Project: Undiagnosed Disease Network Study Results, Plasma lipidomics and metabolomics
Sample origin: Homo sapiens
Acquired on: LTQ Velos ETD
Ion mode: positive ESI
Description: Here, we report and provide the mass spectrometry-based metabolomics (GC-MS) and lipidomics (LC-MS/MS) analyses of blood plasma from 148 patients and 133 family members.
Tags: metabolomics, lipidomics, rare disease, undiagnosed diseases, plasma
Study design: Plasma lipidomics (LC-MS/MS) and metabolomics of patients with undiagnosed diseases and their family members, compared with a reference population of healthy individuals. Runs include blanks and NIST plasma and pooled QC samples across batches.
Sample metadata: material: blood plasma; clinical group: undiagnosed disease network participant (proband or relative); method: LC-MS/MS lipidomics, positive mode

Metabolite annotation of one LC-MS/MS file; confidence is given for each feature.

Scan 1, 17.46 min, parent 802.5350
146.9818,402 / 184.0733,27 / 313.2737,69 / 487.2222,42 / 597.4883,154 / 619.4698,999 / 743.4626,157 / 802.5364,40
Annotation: C44H78NNaO8P+; most likely C44H78NO8P as [M+Na]+. No structure assigned. Likely class: Glycerophospholipids.

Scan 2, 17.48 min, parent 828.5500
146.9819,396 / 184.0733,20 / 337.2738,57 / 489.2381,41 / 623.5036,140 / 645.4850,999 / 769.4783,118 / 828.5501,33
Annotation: C46H80NNaO8P+; most likely C46H80NO8P as [M+Na]+. No structure assigned. Likely class: Glycerophospholipids.

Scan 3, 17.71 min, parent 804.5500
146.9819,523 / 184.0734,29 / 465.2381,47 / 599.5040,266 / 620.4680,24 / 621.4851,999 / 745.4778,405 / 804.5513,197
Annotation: C44H80NNaO8P+; most likely C44H80NO8P as [M+Na]+. No structure assigned.

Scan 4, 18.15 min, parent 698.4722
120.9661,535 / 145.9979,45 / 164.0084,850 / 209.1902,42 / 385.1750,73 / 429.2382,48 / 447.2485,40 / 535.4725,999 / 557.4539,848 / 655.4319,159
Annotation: C36H70NNaO8P+; most likely C36H70NO8P as [M+Na]+. No structure assigned. Likely class: Glycerophospholipids.

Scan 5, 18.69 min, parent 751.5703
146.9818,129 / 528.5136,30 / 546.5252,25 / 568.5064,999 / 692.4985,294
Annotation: Lipid SM 36:2;O2 (C41H81N2O6P, [M+Na]+); chains and positions are not fixed.

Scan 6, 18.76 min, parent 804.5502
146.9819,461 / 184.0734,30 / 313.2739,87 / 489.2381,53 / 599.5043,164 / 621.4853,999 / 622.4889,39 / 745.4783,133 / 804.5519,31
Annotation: C44H80NNaO8P+; most likely C44H80NO8P as [M+Na]+. No structure assigned.

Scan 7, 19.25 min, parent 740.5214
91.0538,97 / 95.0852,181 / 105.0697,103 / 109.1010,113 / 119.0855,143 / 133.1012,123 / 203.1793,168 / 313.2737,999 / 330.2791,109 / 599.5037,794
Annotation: The ion is C41H75NO8P+.

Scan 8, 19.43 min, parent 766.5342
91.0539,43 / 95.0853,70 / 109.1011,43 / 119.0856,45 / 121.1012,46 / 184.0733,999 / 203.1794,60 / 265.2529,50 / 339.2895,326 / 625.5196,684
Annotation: The ion is C43H77NO8P+.

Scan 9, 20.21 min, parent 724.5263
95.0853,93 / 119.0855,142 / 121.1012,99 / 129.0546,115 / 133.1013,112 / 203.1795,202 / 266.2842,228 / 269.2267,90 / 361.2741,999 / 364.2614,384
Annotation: The ion is C41H75NO7P+.

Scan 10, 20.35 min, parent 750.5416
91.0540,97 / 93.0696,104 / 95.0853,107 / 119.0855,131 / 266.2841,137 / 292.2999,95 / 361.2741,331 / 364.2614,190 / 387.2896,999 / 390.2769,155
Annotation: The ion is C43H77NO7P+.

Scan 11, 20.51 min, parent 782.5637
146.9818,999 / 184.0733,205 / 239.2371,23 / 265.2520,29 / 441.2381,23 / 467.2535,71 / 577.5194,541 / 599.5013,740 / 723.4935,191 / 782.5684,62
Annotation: Lipid PC 34:1 (C42H82NO8P, [M+Na]+); chains and positions are not fixed.

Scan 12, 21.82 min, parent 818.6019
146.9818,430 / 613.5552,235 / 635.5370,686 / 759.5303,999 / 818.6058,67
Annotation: C46H86NNaO7P+; most likely C46H86NO7P as [M+Na]+. No structure assigned. Likely class: Glycerophospholipids.

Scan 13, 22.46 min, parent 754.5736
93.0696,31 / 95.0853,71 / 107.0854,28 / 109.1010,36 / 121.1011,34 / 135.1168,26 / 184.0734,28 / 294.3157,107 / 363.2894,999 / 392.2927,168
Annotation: The ion is C43H81NO7P+. Likely class: Glycerophospholipids.

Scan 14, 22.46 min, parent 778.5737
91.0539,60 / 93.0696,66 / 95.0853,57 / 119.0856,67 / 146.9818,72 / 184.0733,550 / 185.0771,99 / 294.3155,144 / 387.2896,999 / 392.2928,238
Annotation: The ion is C45H81NO7P+. Likely class: Glycerophospholipids.

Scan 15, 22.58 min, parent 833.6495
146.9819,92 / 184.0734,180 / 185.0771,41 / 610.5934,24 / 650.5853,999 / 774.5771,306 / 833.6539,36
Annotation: C47H91N2NaO6P+; most likely C47H91N2O6P as [M+Na]+. No structure assigned.

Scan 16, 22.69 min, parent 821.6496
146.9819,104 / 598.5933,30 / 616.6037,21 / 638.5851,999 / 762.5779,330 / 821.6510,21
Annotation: C46H91N2NaO6P+; most likely C46H91N2O6P as [M+Na]+. No structure assigned.

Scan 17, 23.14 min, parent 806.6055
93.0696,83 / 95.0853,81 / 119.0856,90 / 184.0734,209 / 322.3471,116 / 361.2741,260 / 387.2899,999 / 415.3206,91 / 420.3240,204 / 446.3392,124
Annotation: The ion is C47H85NO7P+. Likely class: Glycerophospholipids.

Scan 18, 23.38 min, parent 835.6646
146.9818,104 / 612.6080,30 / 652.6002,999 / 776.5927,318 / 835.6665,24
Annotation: Lipid SM 42:2;O2 (C47H93N2O6P, [M+Na]+); chains and positions are not fixed.

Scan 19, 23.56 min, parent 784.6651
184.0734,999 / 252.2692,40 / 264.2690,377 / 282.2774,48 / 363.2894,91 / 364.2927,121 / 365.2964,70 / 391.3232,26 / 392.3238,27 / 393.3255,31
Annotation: [M+H]+ of HexCer 18:1;O2/22:0, C46H89NO8 (rule-based lipid annotation).

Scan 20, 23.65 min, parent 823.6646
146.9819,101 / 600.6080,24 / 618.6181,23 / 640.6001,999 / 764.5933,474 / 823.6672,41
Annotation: C46H93N2NaO6P+; most likely C46H93N2O6P as [M+Na]+. No structure assigned. Likely class: Sphingolipids.

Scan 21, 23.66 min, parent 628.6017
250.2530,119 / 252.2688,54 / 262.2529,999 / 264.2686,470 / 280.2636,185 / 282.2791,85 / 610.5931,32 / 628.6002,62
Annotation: ceramide; Cer 42:3;O2; C42H79NO3; [M+H-H2O]+. Sum composition; the individual chains are not resolved.

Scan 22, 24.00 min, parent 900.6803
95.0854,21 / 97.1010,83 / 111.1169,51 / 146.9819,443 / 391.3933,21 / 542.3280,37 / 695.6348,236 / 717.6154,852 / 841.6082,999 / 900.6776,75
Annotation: C52H96NNaO7P+; most likely C52H96NO7P as [M+Na]+. No structure assigned.

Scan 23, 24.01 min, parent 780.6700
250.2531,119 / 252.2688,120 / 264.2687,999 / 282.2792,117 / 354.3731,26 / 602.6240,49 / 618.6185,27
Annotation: C47H90NO7+; most likely C47H91NO8 as [M+H-H2O]+. No structure assigned.

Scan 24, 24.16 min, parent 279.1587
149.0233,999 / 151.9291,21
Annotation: C16H23O4+; most likely C16H22O4 as [M+H]+. No structure assigned.
Chance of each structure for C16H22O4 [M+H]+: Diisobutyl phthalate, CC(C)COC(=O)c1ccccc1C(=O)OCC(C)C 0.29; Dibutyl phthalate, CCCCOC(=O)c1ccccc1C(=O)OCCCC 0.07; Octyl hydrogen phthalate, CCCCCCCCOC(=O)c1ccccc1C(=O)O 0.06; none of these 0.58

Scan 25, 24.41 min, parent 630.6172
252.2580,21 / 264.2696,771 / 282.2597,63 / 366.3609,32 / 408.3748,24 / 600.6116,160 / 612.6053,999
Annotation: Fragments are those of a ceramide. Mass fits Cer 18:1;O2/24:1, C42H81NO3, as [M+H-H2O]+. Double-bond positions are not determined.

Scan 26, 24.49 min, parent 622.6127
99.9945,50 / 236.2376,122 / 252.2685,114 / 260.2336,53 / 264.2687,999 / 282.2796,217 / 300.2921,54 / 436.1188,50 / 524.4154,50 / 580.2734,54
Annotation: Level 3: Cer 18:1;O2/22:0 | C40H79NO3 | [M+H]+.

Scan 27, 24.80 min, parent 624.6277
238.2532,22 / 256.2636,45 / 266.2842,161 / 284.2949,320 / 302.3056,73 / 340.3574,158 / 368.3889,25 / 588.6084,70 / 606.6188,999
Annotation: Lipid Cer 40:0;O2 (C40H81NO3, [M+H]+), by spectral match.

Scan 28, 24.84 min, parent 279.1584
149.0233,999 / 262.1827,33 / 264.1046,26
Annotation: C16H23O4+; most likely C16H22O4 as [M+H]+. No structure assigned.
Chance of each structure for C16H22O4 [M+H]+: Dibutyl phthalate, CCCCOC(=O)c1ccccc1C(=O)OCCCC 0.29; Diisobutyl phthalate, CC(C)COC(=O)c1ccccc1C(=O)OCC(C)C 0.08; Octyl hydrogen phthalate, CCCCCCCCOC(=O)c1ccccc1C(=O)O 0.06; none of these 0.57

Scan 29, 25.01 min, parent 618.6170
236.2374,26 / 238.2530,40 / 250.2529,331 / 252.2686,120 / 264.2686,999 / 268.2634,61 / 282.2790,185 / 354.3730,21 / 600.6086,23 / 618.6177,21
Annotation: The ion is C41H80NO2+.

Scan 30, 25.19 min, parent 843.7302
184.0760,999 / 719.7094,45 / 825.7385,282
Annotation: Lipid SM 44:1;O2 (C49H99N2O6P, [M+H]+); chains and positions are not fixed.

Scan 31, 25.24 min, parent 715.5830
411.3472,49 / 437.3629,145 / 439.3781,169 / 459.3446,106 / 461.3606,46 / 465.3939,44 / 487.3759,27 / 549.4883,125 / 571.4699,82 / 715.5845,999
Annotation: Tentative composition C43H80NaO6+.

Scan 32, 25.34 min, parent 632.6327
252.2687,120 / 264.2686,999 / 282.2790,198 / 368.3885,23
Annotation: [M+H-H2O]+ of Cer 18:1;O2/24:0, C42H83NO3 (rule-based lipid annotation). Double-bond positions are not determined.

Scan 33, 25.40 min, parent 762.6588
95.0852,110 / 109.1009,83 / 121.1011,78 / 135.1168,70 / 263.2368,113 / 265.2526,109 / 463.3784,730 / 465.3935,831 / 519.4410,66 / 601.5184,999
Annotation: Level 3: TG 44:3 | C47H84O6 | [M+NH4]+.

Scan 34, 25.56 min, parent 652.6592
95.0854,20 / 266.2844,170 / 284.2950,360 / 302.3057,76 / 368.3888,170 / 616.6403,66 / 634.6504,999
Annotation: Cer 42:0;O2, C42H85NO3, [M+H]+ (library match).

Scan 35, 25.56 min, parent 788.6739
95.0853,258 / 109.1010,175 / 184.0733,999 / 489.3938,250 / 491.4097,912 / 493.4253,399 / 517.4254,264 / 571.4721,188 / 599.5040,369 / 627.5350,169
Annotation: Lipid: TG 46:4 (C49H86O6, [M+NH4]+).

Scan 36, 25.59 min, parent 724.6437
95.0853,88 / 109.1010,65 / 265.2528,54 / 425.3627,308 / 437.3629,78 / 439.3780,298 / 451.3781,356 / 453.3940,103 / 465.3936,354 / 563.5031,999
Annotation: Level 3: TG 41:1 | C44H82O6 | [M+NH4]+. Only the total of carbons and double bonds is known.

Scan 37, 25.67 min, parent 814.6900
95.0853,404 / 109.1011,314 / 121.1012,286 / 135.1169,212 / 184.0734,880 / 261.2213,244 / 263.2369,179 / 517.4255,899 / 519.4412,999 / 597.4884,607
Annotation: Level 3: TG 48:5 | C51H88O6 | [M+NH4]+. Sum composition; the individual chains are not resolved.

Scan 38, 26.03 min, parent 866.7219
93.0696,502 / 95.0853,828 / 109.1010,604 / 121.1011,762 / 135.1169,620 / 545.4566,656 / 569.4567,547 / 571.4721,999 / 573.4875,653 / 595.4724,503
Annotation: [M+NH4]+ of TG 52:7, C55H92O6 (rule-based lipid annotation). Sum composition; the individual chains are not resolved.
